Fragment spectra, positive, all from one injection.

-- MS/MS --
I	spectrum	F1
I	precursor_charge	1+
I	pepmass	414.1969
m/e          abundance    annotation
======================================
86.0965      552
97.0284      189          C5H5O2+
111.0442     305          C6H7O2+
115.0390     334          C5H7O3+
120.0809     265
127.0389     234          C6H7O3+
129.0545     1000         C6H9O3+
133.0496     576          C5H9O4+
161.0448     210          C6H9O5+
179.0549     360          C6H11O6+
180.1017     283          C10H14NO2+
199.0974     215          C10H15O4+
289.0912     480
361.1505     240          C16H25O9+ (2 H2O + NH3 lost)
Assignment: The ion is C16H32NO11+. tR 277 s.

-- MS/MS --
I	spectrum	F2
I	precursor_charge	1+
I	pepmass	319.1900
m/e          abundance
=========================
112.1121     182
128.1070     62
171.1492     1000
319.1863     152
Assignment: Not annotated. tR 283 s.

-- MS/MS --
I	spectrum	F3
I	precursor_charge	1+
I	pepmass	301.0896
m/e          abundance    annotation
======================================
81.0337      42           C5H5O+
109.0286     88           C6H5O2+
111.0441     48           C6H7O2+
127.0391     49           C6H7O3+
139.0390     44           C7H7O3+
158.1176     111
183.0266     73           C6H8NaO5+
185.0780     101          C7H14NaO4+
199.0578     60           C7H12NaO5+
211.0222     49           C7H8NaO6+ (C4H10O2 lost)
223.0422     124          C5H12NaO8+ (C6H6 lost)
229.0340     46
283.0788     629          C11H16NaO7+ (H2O lost)
301.0896     1000         C11H18NaO8+ precursor
Assignment: Likely formula C11H18O8 ([M+Na]+, ion C11H18NaO8+). tR 280 s.

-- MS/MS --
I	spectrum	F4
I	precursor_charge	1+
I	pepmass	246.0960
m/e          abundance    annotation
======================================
84.0444      44           C4H6NO+
98.0601      145          C5H8NO+
112.0757     358          C6H10NO+
126.0550     839          C6H8NO2+
128.0705     59           C6H10NO2+
140.0705     75           C7H10NO2+
151.0754     144          C9H11O2+ (CH5NO4 lost)
156.0656     169          C7H10NO3+ (C3H6O3 lost)
168.0656     67           C8H10NO3+ (C2H6O3 lost)
174.0761     92           C7H12NO4+ (C3H4O2 lost)
186.0761     1000         C8H12NO4+ (C2H4O2 lost)
214.0712     89           C9H12NO5+ (CH4O lost)
228.0868     166          C10H14NO5+ (H2O lost)
Assignment: Level 4: C10H16NO6+. tR 279 s.

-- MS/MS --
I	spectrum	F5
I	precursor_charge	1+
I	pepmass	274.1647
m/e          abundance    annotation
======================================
86.0965      210          C5H12N+
101.0597     43           C5H9O2+
111.0440     143          C6H7O2+
127.0627     66
128.0705     56           C6H10NO2+
132.1019     50           C6H14NO2+
143.0703     70           C7H11O3+
159.0890     43
196.1331     148          C11H18NO2+ (C2H6O3 lost)
210.1489     86           C12H20NO2+ (CH2O2 + H2O lost)
228.1595     1000         C12H22NO3+ (CH2O2 lost)
242.1387     53           C12H20NO4+ (CH4O lost)
274.1646     268          C13H24NO5+ precursor
Assignment: Likely formula C13H23NO5 ([M+H]+, ion C13H24NO5+). Class: Carboxylic acids and derivatives. tR 283 s.

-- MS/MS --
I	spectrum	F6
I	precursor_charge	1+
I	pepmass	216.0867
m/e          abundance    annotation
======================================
84.0445      55           C4H6NO+
85.0285      112          C4H5O2+
86.0602      31           C4H8NO+
100.0393     89           C4H6NO2+
110.0600     51           C6H8NO+
127.0389     47           C6H7O3+ (C3H7NO2 lost)
128.0706     53           C6H10NO2+ (C3H4O3 lost)
138.0548     61           C7H8NO2+ (C2H6O3 lost)
142.0863     46           C7H12NO2+ (C2H2O3 lost)
156.0655     250          C7H10NO3+ (C2H4O2 lost)
170.0811     127          C8H12NO3+ (CH2O2 lost)
170.1537     23
184.0605     202          C8H10NO4+ (CH4O lost)
216.0870     1000         C9H14NO5+ precursor
Assignment: The ion is C9H14NO5+. tR 277 s.

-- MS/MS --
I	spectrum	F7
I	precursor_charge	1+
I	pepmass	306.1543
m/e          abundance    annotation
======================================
99.0440      163          C5H7O2+
117.0545     200          C5H9O3+
125.0233     1000         C6H5O3+
127.0391     155          C6H7O3+
129.0546     181          C6H9O3+
136.0618     234
143.0341     327          C6H7O4+
144.1018     253          C7H14NO2+
172.0967     134          C8H14NO3+
243.0863     697          C11H15O6+ (C2H9NO lost)
246.0970     146          C10H16NO6+ (C3H8O lost)
260.1125     325          C11H18NO6+ (C2H6O lost)
271.0815     173
288.1080     156
Assignment: The ion is C13H24NO7+. tR 277 s.

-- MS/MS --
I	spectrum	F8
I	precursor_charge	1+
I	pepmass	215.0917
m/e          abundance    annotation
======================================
97.0285      49           C5H5O2+
115.0391     75           C5H7O3+
125.0233     1000         C6H5O3+ (C4H10O2 lost)
143.0339     44           C6H7O4+ (C4H8O lost)
161.0445     112          C6H9O5+ (C4H6 lost)
197.0808     217          C10H13O4+ (H2O lost)
215.0919     209          C10H15O5+ precursor
Assignment: Best ion formula, uncertain: C10H15O5+. tR 282 s.

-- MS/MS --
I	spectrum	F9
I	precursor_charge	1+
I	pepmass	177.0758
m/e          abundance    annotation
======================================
85.0285      1000         C4H5O2+ (C3H8O3 lost)
95.0128      41           C5H3O2+ (C2H10O3 lost)
99.0440      62           C5H7O2+ (C2H6O3 lost)
117.0546     195          C5H9O3+ (C2H4O2 lost)
127.0389     45           C6H7O3+ (CH6O2 lost)
145.0495     206          C6H9O4+ (CH4O lost)
159.0653     92           C7H11O4+ (H2O lost)
Assignment: The ion is C7H13O5+. tR 267 s.

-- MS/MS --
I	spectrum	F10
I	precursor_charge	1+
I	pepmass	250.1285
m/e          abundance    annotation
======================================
111.0440     61           C6H7O2+
115.0390     108          C5H7O3+
125.0233     538          C6H5O3+
133.0496     61           C5H9O4+
143.0338     46
161.0445     243          C6H9O5+ (C4H11NO lost)
197.0808     215          C10H13O4+ (2 H2O + NH3 lost)
215.0916     1000         C10H15O5+ (H2O + NH3 lost)
Assignment: Likely formula C10H16O6 ([M+NH4]+, ion C10H20NO6+). tR 283 s.

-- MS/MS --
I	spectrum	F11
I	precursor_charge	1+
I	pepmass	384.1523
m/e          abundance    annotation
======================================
101.0597     62           C5H9O2+
111.0441     272          C6H7O2+
115.0390     72           C5H7O3+
129.0546     275          C6H9O3+
143.0703     1000         C7H11O3+
165.0547     89           C9H9O3+
171.0287     65           C7H7O5+
197.0810     79           C10H13O4+
252.0725     207          C8H14NO8+
281.0660     73           C13H13O7+
295.0813     106          C14H15O7+ (H11NO4 lost)
299.0752     91           C13H15O8+ (CH11NO3 lost)
313.0907     149          C14H17O8+ (H9NO3 lost)
331.1024     205          C14H19O9+ (2 H2O + NH3 lost)
Assignment: The ion is C14H26NO11+. tR 259 s.

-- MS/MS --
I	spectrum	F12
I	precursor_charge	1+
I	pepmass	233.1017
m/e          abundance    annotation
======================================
85.0285      52           C4H5O2+
89.0235      100          C3H5O3+
97.0285      358          C5H5O2+
101.0598     1000         C5H9O2+
113.0234     271          C5H5O3+
115.0390     347          C5H7O3+
125.0233     374          C6H5O3+
133.0501     72           C5H9O4+
143.0340     399          C6H7O4+ (C4H10O2 lost)
143.0703     568          C7H11O3+ (C3H6O3 lost)
161.0445     252          C6H9O5+ (C4H8O lost)
169.0861     111          C9H13O3+ (CH2O2 + H2O lost)
215.0912     198          C10H15O5+ (H2O lost)
233.1019     142          C10H17O6+ precursor
Assignment: The ion is C10H17O6+. tR 270 s.

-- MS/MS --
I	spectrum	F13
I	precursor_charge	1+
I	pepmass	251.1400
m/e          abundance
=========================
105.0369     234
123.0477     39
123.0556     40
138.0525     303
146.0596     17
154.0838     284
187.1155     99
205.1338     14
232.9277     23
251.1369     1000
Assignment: Not annotated. tR 262 s.

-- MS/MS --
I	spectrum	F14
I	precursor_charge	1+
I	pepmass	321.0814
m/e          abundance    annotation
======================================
83.0493      163          C5H7O+
111.0441     677          C6H7O2+
127.0387     43           C6H7O3+
129.0185     69           C5H5O4+
129.0546     1000         C6H9O3+
157.0132     176          C6H5O5+
183.0652     66           C9H11O4+
225.0395     47           C10H9O6+ (C2H8O4 lost)
239.0553     67           C11H11O6+ (CH6O4 lost)
243.0497     63           C10H11O7+ (C2H6O3 lost)
267.0501     45           C12H11O7+ (3 H2O lost)
285.0604     124          C12H13O8+ (2 H2O lost)
303.0710     44           C12H15O9+ (H2O lost)
Assignment: The ion is C12H17O10+. tR 266 s.

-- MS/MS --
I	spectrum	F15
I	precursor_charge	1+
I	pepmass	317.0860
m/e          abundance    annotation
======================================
83.0494      191          C5H7O+
111.0076     192          C5H3O3+
111.0440     1000         C6H7O2+
125.0598     238          C7H9O2+
129.0546     432          C6H9O3+
137.0597     155          C8H9O2+
143.0703     613          C7H11O3+
153.0546     165          C8H9O3+
157.0128     163          C6H5O5+
165.0547     215          C9H9O3+
237.0395     161          C11H9O6+ (C2H8O3 lost)
243.0500     221          C10H11O7+ (C3H6O2 lost)
285.0594     142          C12H13O8+ (CH4O lost)
299.1093     146
Assignment: The ion is C13H17O9+. tR 267 s.

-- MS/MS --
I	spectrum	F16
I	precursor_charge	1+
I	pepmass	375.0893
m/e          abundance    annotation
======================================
86.0965      36
166.0605     35
169.0469     35           C6H10NaO4+
183.0628     872          C7H12NaO4+
253.0679     55           C10H14NaO6+
255.0836     66           C10H16NaO6+
281.0635     58           C11H14NaO7+ (C2H6O4 lost)
285.0931     57           C11H18NaO7+ (C2H2O4 lost)
295.0785     75           C12H16NaO7+ (CH4O4 lost)
313.0889     559          C12H18NaO8+ (CH2O3 lost)
329.0843     445          C12H18NaO9+ (CH2O2 lost)
339.0686     51
357.0793     618          C13H18NaO10+ (H2O lost)
375.0890     1000         C13H20NaO11+ precursor
Assignment: Likely formula C13H20O11 ([M+Na]+, ion C13H20NaO11+). tR 275 s.

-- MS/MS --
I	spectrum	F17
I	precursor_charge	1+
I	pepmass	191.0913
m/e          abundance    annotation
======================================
81.0337      162          C5H5O+
99.0441      416          C5H7O2+ (C3H8O3 lost)
103.0389     73           C4H7O3+ (C4H8O2 lost)
109.0285     188          C6H5O2+ (C2H10O3 lost)
113.0599     69           C6H9O2+ (C2H6O3 lost)
115.0390     58           C5H7O3+ (C3H8O2 lost)
127.0389     130          C6H7O3+ (C2H8O2 lost)
141.0546     1000         C7H9O3+ (CH6O2 lost)
145.0491     46           C6H9O4+ (C2H6O lost)
159.0653     443          C7H11O4+ (CH4O lost)
Assignment: Likely formula C8H14O5 ([M+H]+, ion C8H15O5+). tR 272 s.

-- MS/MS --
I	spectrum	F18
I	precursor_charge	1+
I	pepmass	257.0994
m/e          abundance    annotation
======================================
81.0313      27           C3H6NaO+
83.0493      37           C5H7O+
84.0444      24
111.0441     126          C6H7O2+
113.0588     21           C6H9O2+
129.0547     152          C6H9O3+
167.0315     356          C6H8NaO4+ (C4H10O2 lost)
185.0418     33           C6H10NaO5+ (C4H8O lost)
197.0933     19
211.1444     22
257.0994     1000         C10H18NaO6+ precursor
Assignment: Likely formula C10H18O6 ([M+Na]+, ion C10H18NaO6+). tR 276 s.

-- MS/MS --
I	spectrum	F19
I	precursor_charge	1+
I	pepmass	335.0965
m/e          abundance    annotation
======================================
83.0492      158          C5H7O+
101.0597     100          C5H9O2+
111.0441     790          C6H7O2+
125.0596     132          C7H9O2+
127.0388     98           C6H7O3+
129.0546     229          C6H9O3+
137.0598     85           C8H9O2+
143.0703     1000         C7H11O3+
157.0132     88           C6H5O5+
165.0546     89           C9H9O3+
197.0810     111          C10H13O4+
243.0501     85           C10H11O7+ (C3H8O3 lost)
281.0655     146          C13H13O7+ (3 H2O lost)
285.0597     89           C12H13O8+ (CH6O2 lost)
Assignment: Best ion formula, uncertain: C13H19O10+. tR 261 s.

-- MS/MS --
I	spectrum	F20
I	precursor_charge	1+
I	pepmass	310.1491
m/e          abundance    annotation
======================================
81.0336      99           C5H5O+
86.0965      1000         C5H12N+
97.0284      93           C5H5O2+
99.0441      72           C5H7O2+
115.0387     71           C5H7O3+
129.0547     121          C6H9O3+
132.1018     239          C6H14NO2+
133.0494     67           C5H9O4+
178.0710     370          C6H12NO5+
197.1282     86
246.1342     135          C11H20NO5+ (CH2O2 + H2O lost)
264.1443     633          C11H22NO6+ (CH2O2 lost)
292.1400     129          C12H22NO7+ (H2O lost)
310.1525     107          C12H24NO8+ precursor
Assignment: Likely formula C12H23NO8 ([M+H]+, ion C12H24NO8+). tR 264 s.
Candidates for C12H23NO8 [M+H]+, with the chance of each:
  CCC(C)C(NC(=O)C(O)C(O)C(O)C(O)CO)C(=O)O (in silico): 0.16
  CC(C)CC(NC(=O)C(O)C(O)C(O)C(O)CO)C(=O)O: 0.12
  not listed: 0.72

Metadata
Source: Serratia plymuthica
MS platform: Q-Exactive
Preparation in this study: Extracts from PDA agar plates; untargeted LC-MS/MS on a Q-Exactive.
Treatment: monoculture
Medium: PDA agar
Study: Fusarium - Serratia Interaction
Keywords: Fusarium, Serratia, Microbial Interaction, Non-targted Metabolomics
